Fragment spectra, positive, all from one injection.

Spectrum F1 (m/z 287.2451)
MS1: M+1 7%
m/z 100.076: 40% = C5H10NO+, 110.072: 100% = C5H8N3+, 138.066: 5% = C6H8N3O+, 156.077: 7% = C6H10N3O2+, 171.150: 52% = C9H19N2O+, 193.108: 10%, 241.114: 3%, 269.107: 12%, 269.234: 4%, 287.245: 21% = C14H31N4O2+ (precursor)
Result: Ion C14H31N4O2+, likely [M+H]+ of C14H30N4O2; structure open. (p = 0.85). Retention time: 8.7 min. Collision energy 30.
Structure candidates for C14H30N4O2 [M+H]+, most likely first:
- N1,N12-Diacetylspermine, CC(=O)NCCCNCCCCNCCCNC(C)=O (49%)
- something else (51%)

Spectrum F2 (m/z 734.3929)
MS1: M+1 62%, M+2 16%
m/z 70.065: 28% = C4H8N+, 72.081: 24% = C4H10N+, 197.129: 18% = C10H17N2O2+, 229.100: 11% = C8H15N5OS+•, 244.167: 40% = C11H22N3O3+, 328.170: 42%, 407.230: 12% = C20H31N4O5+, 463.238: 11%, 491.233: 16% = C24H35N4O5S+, 734.392: 100% = C35H56N7O8S+ (precursor)
Result: Ion C35H56N7O8S+, likely [M+H]+ of C35H55N7O8S; structure open. Class: Polypeptides. (p = 0.99). Retention time: 8.6 min. Collision energy 30.
Structure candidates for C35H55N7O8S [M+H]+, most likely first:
- CSCCC(N)C(=O)N1CCCC1C(=O)NC(C(=O)NC(Cc1ccc(O)cc1)C(=O)N1CCCC1C(=O)NC(CCCCN)C(=O)O)C(C)C (in silico) (14%)
- something else (86%)

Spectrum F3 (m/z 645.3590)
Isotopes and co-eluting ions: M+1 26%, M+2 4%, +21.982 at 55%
m/z 86.097: 100% = C5H12N+, 131.118: 23% = C6H15N2O+, 225.124: 13% = C11H17N2O3+, 242.151: 74% = C11H20N3O3+, 273.120: 10% = C10H17N4O5+, 355.235: 16%, 386.205: 11% = C16H28N5O6+, 404.215: 34% = C16H30N5O7+, 627.344: 10%, 645.358: 22% = C27H49N8O10+ (precursor)
Result: Ion C27H49N8O10+, likely [M+H]+ of C27H48N8O10; structure open. (p = 1.00). Retention time: 8.7 min. Collision energy 30.

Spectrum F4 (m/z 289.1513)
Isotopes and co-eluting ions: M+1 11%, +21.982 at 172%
m/z 72.081: 44% = C4H10N+, 127.039: 22% = C6H7O3+, 127.087: 14% = C6H11N2O+, 141.103: 16% = C7H13N2O+, 152.071: 11% = C8H10NO2+, 169.098: 21% = C8H13N2O2+, 175.108: 7% = C7H15N2O3+, 186.124: 100% = C8H16N3O2+, 214.119: 28% = C9H16N3O3+ loss of C2H5NO2, 255.098: 13%
Result: Ion C11H21N4O5+, likely [M+H]+ of C11H20N4O5; structure open. (p = 1.00). Retention time: 8.5 min. Collision energy 30.
Structure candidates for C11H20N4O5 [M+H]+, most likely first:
- Asn-Val-Gly, CC(C)C(NC(=O)C(N)CC(N)=O)C(=O)NCC(=O)O (18%)
- something else (82%)

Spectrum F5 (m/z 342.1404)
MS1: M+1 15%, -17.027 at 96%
m/z 69.034: 14% = C4H5O+, 70.065: 12%, 85.029: 100% = C4H5O2+, 97.029: 29% = C5H5O2+, 99.044: 7% = C5H7O2+, 127.039: 86% = C6H7O3+, 145.050: 84% = C6H9O4+, 163.060: 15% = C6H11O5+, 244.130: 6%, 245.134: 8%
Result: Ion C12H24NO10+, likely [M+NH4]+ of C12H20O10; structure open. (p = 0.97). Retention time: 8.7 min. Collision energy 30.
Structure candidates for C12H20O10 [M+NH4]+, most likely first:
- bis-fructose 2',1:2,1'-dianhydride, OCC1OC2(COC3(CO2)OC(CO)C(O)C3O)C(O)C1O (11%)
- OCC1OC(O)C(O)C(O)C1OC1OC2COC(C2O)C1O (10%)
- OCC1OC2OCC3(OCC(O)C(O)C3O)OC2C(O)C1O (10%)
- OCC1OC2OC3C(OC(CO)C(O)C3O)OC2C(O)C1O (10%)
- OCC1OC2OCC3(OC(CO)C(O)C3O)OC2C(O)C1O (9%)
- something else (50%)

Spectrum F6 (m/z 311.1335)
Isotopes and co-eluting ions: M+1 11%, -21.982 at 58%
m/z 109.038: 2% = C3H6N2NaO+, 136.076: 3% = C8H10NO+, 155.043: 2% = C4H8N2NaO3+, 182.082: 1% = C9H12NO3+, 208.106: 15% = C8H15N3NaO2+, 212.065: 2% = C6H11N3NaO4+ loss of C5H9NO, 236.101: 3% = C9H15N3NaO3+ loss of C2H5NO2, 254.112: 6% = C9H17N3NaO4+ loss of C2H3NO, 294.106: 4% = C11H17N3NaO5+ loss of NH3, 311.133: 100% = C11H20N4NaO5+ (precursor)
Result: Ion C11H20N4NaO5+, likely [M+Na]+ of C11H20N4O5; structure open. (p = 1.00). Retention time: 8.5 min. Collision energy 30.
Structure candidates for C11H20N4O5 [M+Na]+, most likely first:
- Val-Asn-Gly, CC(C)C(N)C(=O)NC(CC(N)=O)C(=O)NCC(=O)O (35%)
- something else (65%)

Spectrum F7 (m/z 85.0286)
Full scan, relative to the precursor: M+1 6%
m/z 55.018: 8% = C3H3O+ loss of CH2O, 56.965: 1%, 57.034: 32% = C3H5O+ loss of CO, 77.959: 1%, 85.029: 100% = C4H5O2+ (precursor)
Result: Composition C4H5O2+; not identified further. (p = 0.99). Retention time: 8.6 min. Collision energy 30.

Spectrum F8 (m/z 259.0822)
m/z 69.034: 4%, 85.029: 6% = C4H5O2+, 97.029: 100% = C5H5O2+, 127.039: 2%
Result: Composition C11H15O7+; not identified further. (p = 1.00). Retention time: 8.6 min. Collision energy 30.

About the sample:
Organism or sample type: Homo sapiens
Mass spectrometer: Thermo Q Exactive Plus Orbitrap
Time: time point 8
Material: jejunum lumen supernatant
Method: HILIC, positive mode
This injection: factor: Time point 8
Title: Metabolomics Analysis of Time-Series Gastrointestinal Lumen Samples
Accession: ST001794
